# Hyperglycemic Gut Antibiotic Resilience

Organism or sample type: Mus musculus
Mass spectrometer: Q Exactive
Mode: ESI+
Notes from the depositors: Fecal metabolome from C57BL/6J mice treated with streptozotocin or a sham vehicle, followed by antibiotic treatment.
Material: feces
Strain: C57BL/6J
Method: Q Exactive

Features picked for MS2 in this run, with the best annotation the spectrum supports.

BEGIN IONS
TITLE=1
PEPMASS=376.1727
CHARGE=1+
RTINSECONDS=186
70.0288 470 C3H4NO+
70.0652 303 C4H8N+
84.0808 352 C5H10N+
86.0965 922 C5H12N+
88.0393 487 C3H6NO2+
102.0550 597 C4H8NO2+
107.0492 419 C7H7O+
158.0450 197 C6H8NO4+
170.1178 275 C9H16NO2+
215.1391 999 C10H19N2O3+ loss of C5H7NO5
233.0921 345 C12H13N2O3+ loss of C3H13NO5
243.1337 303 C11H19N2O4+ loss of C4H7NO4
245.0766 282 C9H13N2O6+ loss of C6H13NO2
261.0864 233 C13H13N2O4+ loss of C2H13NO4
END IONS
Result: Likely formula C15H25N3O8 ([M+H]+, ion C15H26N3O8+). Confidence 0.97.

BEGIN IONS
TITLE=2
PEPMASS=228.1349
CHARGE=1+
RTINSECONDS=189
69.0701 56 C5H9+ loss of C5H9N3O3
70.0652 110 C4H8N+ loss of C6H10N2O3
84.0444 42 C4H6NO+ loss of C6H12N2O2
86.0965 145 C5H12N+ loss of C5H6N2O3
87.0264 57
114.0664 99 C4H8N3O+ loss of C6H10O2
126.0663 233 C5H8N3O+ loss of C5H10O2
133.0319 158
139.0395 84 C7H7O3+ loss of C3H11N3
140.0819 95 C6H10N3O+ loss of C4H8O2
154.0499 49 C7H8NO3+ loss of C3H10N2
182.1290 685 C9H16N3O+ loss of CH2O2
210.0768 83
228.1347 999 C10H18N3O3+ (precursor)
END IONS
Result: Likely formula C10H17N3O3 ([M+H]+, ion C10H18N3O3+). Likely class: Carboxylic acids and derivatives. Confidence 0.77.

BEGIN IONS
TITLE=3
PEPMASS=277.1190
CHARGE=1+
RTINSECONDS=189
70.0651 72 C4H8N+
84.0808 216 C5H10N+ loss of C9H7NO4
103.0543 132 C8H7+ loss of C6H10N2O4
118.0651 129 C8H8N+ loss of C6H9NO4
131.0489 64 C9H7O+ loss of C5H10N2O3
144.0808 56 C10H10N+ loss of C4H7NO4
146.0600 118 C9H8NO+ loss of C5H9NO3
148.1119 64 C10H14N+ loss of C4H3NO4
168.0809 312 C12H10N+ loss of C2H7NO4
185.1074 551 C12H13N2+ loss of C2H4O4
186.0913 72 C12H12NO+ loss of C2H5NO3
188.0705 132 C11H10NO2+ loss of C3H7NO2
231.1125 594 C13H15N2O2+ loss of CH2O2
277.1181 999 C14H17N2O4+ (precursor)
END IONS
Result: Likely formula C14H16N2O4 ([M+H]+, ion C14H17N2O4+). Likely class: Carboxylic acids and derivatives. Confidence 0.94.
Possible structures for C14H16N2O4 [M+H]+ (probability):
N#CCCC(NC(Cc1ccccc1)C(=O)O)C(=O)O (in silico) (0.09)
2-(1-carboxyethylamino)-3-(1H-indol-3-yl)propanoic acid, CC(NC(Cc1c[nH]c2ccccc12)C(=O)O)C(=O)O (0.04)
other (0.87)

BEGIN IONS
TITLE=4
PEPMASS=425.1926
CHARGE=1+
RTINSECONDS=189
70.0652 872 C4H8N+
81.0336 245 C5H5O+
84.0809 543 C5H10N+
86.0965 102 C5H12N+
110.0715 106
112.0757 112 C6H10NO+
120.0808 117 C8H10N+
152.0705 121 C8H10NO2+
196.0970 244 C10H14NO3+
214.1074 311 C10H16NO4+
232.1180 82 C10H18NO5+ loss of C10H11NO3
263.1385 136 C14H19N2O3+ loss of C6H10O5
389.1703 999 C20H25N2O6+ loss of 2 H2O
407.1819 245 C20H27N2O7+ loss of H2O
END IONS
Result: Likely formula C20H28N2O8 ([M+H]+, ion C20H29N2O8+). Likely class: Carboxylic acids and derivatives. Confidence 0.95.
Possible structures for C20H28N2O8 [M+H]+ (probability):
O=C(O)C(Cc1ccccc1)NC(=O)C1CCCN1CC(=O)C(O)C(O)C(O)CO (in silico) (0.10)
O=C(O)C(Cc1ccccc1)NC(=O)C1CCCN1CC1(O)OC(CO)C(O)C1O (in silico) (0.09)
other (0.81)

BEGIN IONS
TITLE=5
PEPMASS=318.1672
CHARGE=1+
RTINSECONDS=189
70.0289 178 C3H4NO+
70.0652 246 C4H8N+
72.0808 183 C4H10N+
84.0808 383 C5H10N+
86.0965 999 C5H12N+
88.0395 201 C3H6NO2+
102.0551 348 C4H8NO2+
132.1022 211 C6H14NO2+ loss of C7H10N2O4
147.0919 176 C9H11N2+ loss of C4H13NO6
156.1021 118 C8H14NO2+ loss of C5H10N2O4
159.0766 339 C6H11N2O3+ loss of C7H13NO3
187.0714 253 C7H11N2O4+ loss of C6H13NO2
215.1392 595 C10H19N2O3+ loss of C3H5NO3
243.1349 114 C11H19N2O4+ loss of C2H5NO2
END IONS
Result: Likely formula C13H23N3O6 ([M+H]+, ion C13H24N3O6+). Confidence 0.94.

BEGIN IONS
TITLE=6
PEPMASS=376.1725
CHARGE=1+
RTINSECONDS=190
70.0288 418 C3H4NO+
70.0652 182 C4H8N+
84.0808 171 C5H10N+
86.0965 788 C5H12N+
88.0394 451 C3H6NO2+
102.0551 502 C4H8NO2+
107.0493 337 C7H7O+
158.0450 240 C6H8NO4+
170.1177 246 C9H16NO2+
215.1392 999 C10H19N2O3+ loss of C5H7NO5
233.0922 313 C12H13N2O3+ loss of C3H13NO5
243.1339 258 C11H19N2O4+ loss of C4H7NO4
245.0769 275 C9H13N2O6+ loss of C6H13NO2
261.0871 257 C13H13N2O4+ loss of C2H13NO4
END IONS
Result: Likely formula C15H25N3O8 ([M+H]+, ion C15H26N3O8+). Confidence 0.97.

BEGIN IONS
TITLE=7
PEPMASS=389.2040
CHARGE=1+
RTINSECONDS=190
70.0288 286 C3H4NO+
70.0652 242 C4H8N+
83.0604 170 C4H7N2+
84.0445 813 C4H6NO+
84.0808 549 C5H10N+
86.0965 710 C5H12N+
87.0554 183 C3H7N2O+
88.0394 335 C3H6NO2+
102.0550 714 C4H8NO2+
129.0660 308 C5H9N2O2+
130.0502 166 C5H8NO3+
147.0765 947 C5H11N2O3+
171.0767 185 C7H11N2O3+
258.1084 999 C10H16N3O5+ loss of C6H13NO2
END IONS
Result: Likely formula C16H28N4O7 ([M+H]+, ion C16H29N4O7+). Confidence 0.98.
Possible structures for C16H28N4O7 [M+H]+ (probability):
Ile-Glu-Gln, CCC(C)C(N)C(=O)NC(CCC(=O)O)C(=O)NC(CCC(N)=O)C(=O)O (0.07)
Leu-Glu-Gln, CC(C)CC(N)C(=O)NC(CCC(=O)O)C(=O)NC(CCC(N)=O)C(=O)O (0.05)
other (0.88)

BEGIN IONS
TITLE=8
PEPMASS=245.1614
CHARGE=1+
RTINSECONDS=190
70.0652 44 C4H8N+ loss of C6H13N3O3
84.0809 47 C5H10N+ loss of C5H11N3O3
86.0712 45 C3H8N3+ loss of C7H13NO3
86.0965 133 C5H12N+ loss of C5H9N3O3
114.0663 999 C4H8N3O+ loss of C6H13NO2
132.1019 43 C6H14NO2+ loss of C4H7N3O
245.1615 299 C10H21N4O3+ (precursor)
END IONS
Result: Likely formula C10H20N4O3 ([M+H]+, ion C10H21N4O3+). Confidence 0.99.
Possible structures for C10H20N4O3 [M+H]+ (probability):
CCC(C)C(NC(=O)CN(C)C(=N)N)C(=O)O (0.11)
CC(C)CC(NC(=O)CN(C)C(=N)N)C(=O)O (0.10)
other (0.79)

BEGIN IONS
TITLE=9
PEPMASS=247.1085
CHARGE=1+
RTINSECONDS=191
86.0965 180
98.9841 104
129.0699 193 C10H9+ loss of C3H6N2O3
130.0652 145 C9H8N+ loss of C4H7NO3
132.0809 125 C9H10N+ loss of C4H5NO3
144.0809 178 C10H10N+ loss of C3H5NO3
146.0601 124 C9H8NO+ loss of C4H7NO2
156.0809 999 C11H10N+ loss of C2H5NO3
170.0601 127 C11H8NO+ loss of C2H7NO2
174.0915 202 C11H12NO+ loss of C2H3NO2
188.0707 137 C11H10NO2+ loss of C2H5NO
229.0970 115 C13H13N2O2+ loss of H2O
230.0813 249 C13H12NO3+ loss of NH3
247.1068 274 C13H15N2O3+ (precursor)
END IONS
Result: Likely formula C13H14N2O3 ([M+H]+, ion C13H15N2O3+). Confidence 0.93.
Possible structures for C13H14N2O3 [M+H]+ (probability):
O=C(O)C1Cc2c([nH]c3ccccc23)C(CO)N1 (0.43)
2-amino-5-(1H-indol-3-yl)-4-oxopentanoic acid, NC(CC(=O)Cc1c[nH]c2ccccc12)C(=O)O (0.04)
other (0.53)

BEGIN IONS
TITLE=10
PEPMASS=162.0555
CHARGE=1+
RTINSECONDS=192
89.0386 16 C7H5+ loss of C2H3NO2
91.0544 8 C7H7+ loss of C2HNO2
106.0652 12 C7H8N+ loss of C2O2
107.0491 6
116.0496 168 C8H6N+ loss of CH2O2
134.0601 122 C8H8NO+ loss of CO
144.0445 155 C9H6NO+ loss of H2O
162.0551 999 C9H8NO2+ (precursor)
END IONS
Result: Composition C9H8NO2+; not identified further. Likely class: Quinolines and derivatives. Confidence 1.00.

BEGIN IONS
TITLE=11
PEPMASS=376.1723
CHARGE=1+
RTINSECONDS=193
70.0288 305 C3H4NO+
70.0652 137 C4H8N+
84.0808 135 C5H10N+
86.0965 853 C5H12N+
87.0441 105 C4H7O2+
88.0393 513 C3H6NO2+
102.0551 430 C4H8NO2+
107.0492 136 C7H7O+
130.0500 141 C5H8NO3+
158.0449 226 C6H8NO4+
170.1176 277 C9H16NO2+
215.1393 999 C10H19N2O3+ loss of C5H7NO5
243.1340 253 C11H19N2O4+ loss of C4H7NO4
245.0768 226 C9H13N2O6+ loss of C6H13NO2
END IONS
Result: Likely formula C15H25N3O8 ([M+H]+, ion C15H26N3O8+). Confidence 0.98.

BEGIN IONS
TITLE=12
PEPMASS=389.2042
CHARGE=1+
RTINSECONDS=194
60.0447 197 C2H6NO+
70.0288 260 C3H4NO+
70.0652 410 C4H8N+
72.0809 218 C4H10N+
84.0444 792 C4H6NO+
84.0809 751 C5H10N+
86.0965 888 C5H12N+
88.0394 322 C3H6NO2+
102.0550 767 C4H8NO2+
129.0658 322 C5H9N2O2+
130.0501 302 C5H8NO3+
147.0766 999 C5H11N2O3+
215.1391 311 C10H19N2O3+ loss of C6H10N2O4
258.1083 853 C10H16N3O5+ loss of C6H13NO2
END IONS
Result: Likely formula C16H28N4O7 ([M+H]+, ion C16H29N4O7+). Confidence 0.98.
Possible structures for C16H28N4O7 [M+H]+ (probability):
Ile-Glu-Gln, CCC(C)C(N)C(=O)NC(CCC(=O)O)C(=O)NC(CCC(N)=O)C(=O)O (0.07)
Leu-Glu-Gln, CC(C)CC(N)C(=O)NC(CCC(=O)O)C(=O)NC(CCC(N)=O)C(=O)O (0.05)
other (0.88)

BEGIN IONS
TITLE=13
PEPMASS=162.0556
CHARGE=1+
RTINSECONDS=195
89.0386 19 C7H5+ loss of C2H3NO2
91.0543 8 C7H7+ loss of C2HNO2
106.0653 14 C7H8N+ loss of C2O2
107.0494 8 C7H7O+ loss of C2HNO
116.0496 158 C8H6N+ loss of CH2O2
134.0601 143 C8H8NO+ loss of CO
144.0446 153 C9H6NO+ loss of H2O
162.0551 999 C9H8NO2+ (precursor)
END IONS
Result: Composition C9H8NO2+; not identified further. Likely class: Quinolines and derivatives. Possibly formed in the source. Confidence 1.00.

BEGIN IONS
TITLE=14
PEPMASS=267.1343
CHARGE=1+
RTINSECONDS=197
70.0653 86 C4H8N+ loss of C9H11NO4
72.0808 90 C4H10N+ loss of C9H9NO4
74.0601 41 C3H8NO+ loss of C10H11NO3
84.0809 146 C5H10N+ loss of C8H9NO4
86.0963 64 C5H12N+ loss of C8H7NO4
96.0445 362 C5H6NO+ loss of C8H13NO3
98.0970 40 C6H12N+ loss of C7H7NO4
120.0810 137 C8H10N+ loss of C5H9NO4
124.0757 65 C7H10NO+ loss of C6H9NO3
136.0391 48 C7H6NO2+ loss of C6H13NO2
137.0598 82 C8H9O2+ loss of C5H10N2O2
221.1286 431 C12H17N2O2+ loss of CH2O2
249.1237 67 C13H17N2O3+ loss of H2O
267.1340 999 C13H19N2O4+ (precursor)
END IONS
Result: Likely formula C13H18N2O4 ([M+H]+, ion C13H19N2O4+). Likely class: Carboxylic acids and derivatives. Confidence 0.76.

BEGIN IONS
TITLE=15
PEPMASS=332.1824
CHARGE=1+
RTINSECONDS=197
70.0288 116 C3H4NO+
84.0808 156 C5H10N+
86.0965 999 C5H12N+
88.0393 235 C3H6NO2+
102.0551 480 C4H8NO2+
128.0707 391 C6H10NO2+
132.1021 207 C6H14NO2+
143.1179 138 C7H15N2O+ loss of C7H11NO5
170.1177 201 C9H16NO2+ loss of C5H10N2O4
173.0923 676 C7H13N2O3+ loss of C7H13NO3
189.1236 139 C8H17N2O3+ loss of C6H9NO3
201.0868 363 C8H13N2O4+ loss of C6H13NO2
215.1392 939 C10H19N2O3+ loss of C4H7NO3
243.1339 190 C11H19N2O4+ loss of C3H7NO2
END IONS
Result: Likely formula C14H25N3O6 ([M+H]+, ion C14H26N3O6+). Confidence 0.97.

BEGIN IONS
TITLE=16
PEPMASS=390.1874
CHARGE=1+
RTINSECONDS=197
70.0289 145 C3H4NO+
84.0444 607 C4H6NO+
84.0808 246 C5H10N+
86.0965 623 C5H12N+
88.0394 250 C3H6NO2+
102.0551 999 C4H8NO2+
136.0394 149 C7H6NO2+
168.0656 225 C8H10NO3+
172.0606 166 C7H10NO4+
196.0608 142 C9H10NO4+ loss of C7H18N2O4
215.1391 520 C10H19N2O3+ loss of C6H9NO5
231.0976 521 C9H15N2O5+ loss of C7H13NO3
243.1340 260 C11H19N2O4+ loss of C5H9NO4
259.0922 641 C10H15N2O6+ loss of C6H13NO2
END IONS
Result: Likely formula C16H27N3O8 ([M+H]+, ion C16H28N3O8+). Confidence 0.98.

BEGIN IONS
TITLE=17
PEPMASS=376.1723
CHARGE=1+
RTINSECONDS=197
70.0288 380 C3H4NO+
70.0652 186 C4H8N+
84.0808 255 C5H10N+
86.0965 999 C5H12N+
88.0394 730 C3H6NO2+
102.0550 503 C4H8NO2+
130.0500 230 C5H8NO3+
132.1022 179 C6H14NO2+
158.0450 318 C6H8NO4+
170.1177 218 C9H16NO2+
201.1237 177 C9H17N2O3+ loss of C6H9NO5
215.1393 743 C10H19N2O3+ loss of C5H7NO5
245.0768 402 C9H13N2O6+ loss of C6H13NO2
247.1287 165 C10H19N2O5+ loss of C5H7NO3
END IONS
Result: Likely formula C15H25N3O8 ([M+H]+, ion C15H26N3O8+). Confidence 0.98.

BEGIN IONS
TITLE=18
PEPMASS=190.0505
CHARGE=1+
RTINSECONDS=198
116.0496 111 C8H6N+ loss of C2H2O3
128.0495 30
134.0602 90 C8H8NO+ loss of C2O2
144.0447 98 C9H6NO+ loss of CH2O2
148.0394 38
162.0551 999 C9H8NO2+ loss of CO
190.0500 342 C10H8NO3+ (precursor)
END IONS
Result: Kynurenic acid, C10H7NO3, [M+H]+, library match (level 2). SMILES O=C(O)c1cc(=O)c2ccccc2[nH]1 Ambiguous: 1-oxo-1,2-dihydroisoquinoline-3-carboxylic acid (O=C(O)c1cc2ccccc2c(=O)[nH]1) fits too.

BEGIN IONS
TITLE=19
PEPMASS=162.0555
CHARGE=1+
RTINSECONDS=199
89.0386 16 C7H5+ loss of C2H3NO2
91.0544 9 C7H7+ loss of C2HNO2
106.0653 9 C7H8N+ loss of C2O2
107.0490 11 C7H7O+ loss of C2HNO
116.0497 173 C8H6N+ loss of CH2O2
134.0602 130 C8H8NO+ loss of CO
144.0446 161 C9H6NO+ loss of H2O
162.0551 999 C9H8NO2+ (precursor)
END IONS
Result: Composition C9H8NO2+; not identified further. Likely class: Quinolines and derivatives. Possibly formed in the source. Confidence 1.00.

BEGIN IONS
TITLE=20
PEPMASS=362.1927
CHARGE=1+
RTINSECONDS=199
70.0288 70 C3H4NO+
84.0809 155 C5H10N+
86.0965 577 C5H12N+
87.0442 86 C4H7O2+
88.0393 142 C3H6NO2+
102.0551 274 C4H8NO2+
110.0714 149 C5H8N3+
114.0553 77 C5H8NO2+
155.1180 74 C8H15N2O+
156.0771 92 C6H10N3O2+
170.1177 259 C9H16NO2+ loss of C6H12N2O5
215.1392 999 C10H19N2O3+ loss of C5H9NO4
243.1340 215 C11H19N2O4+ loss of C4H9NO3
344.1815 85 C15H26N3O6+ loss of H2O
END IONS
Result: Likely formula C15H27N3O7 ([M+H]+, ion C15H28N3O7+). Confidence 0.80.
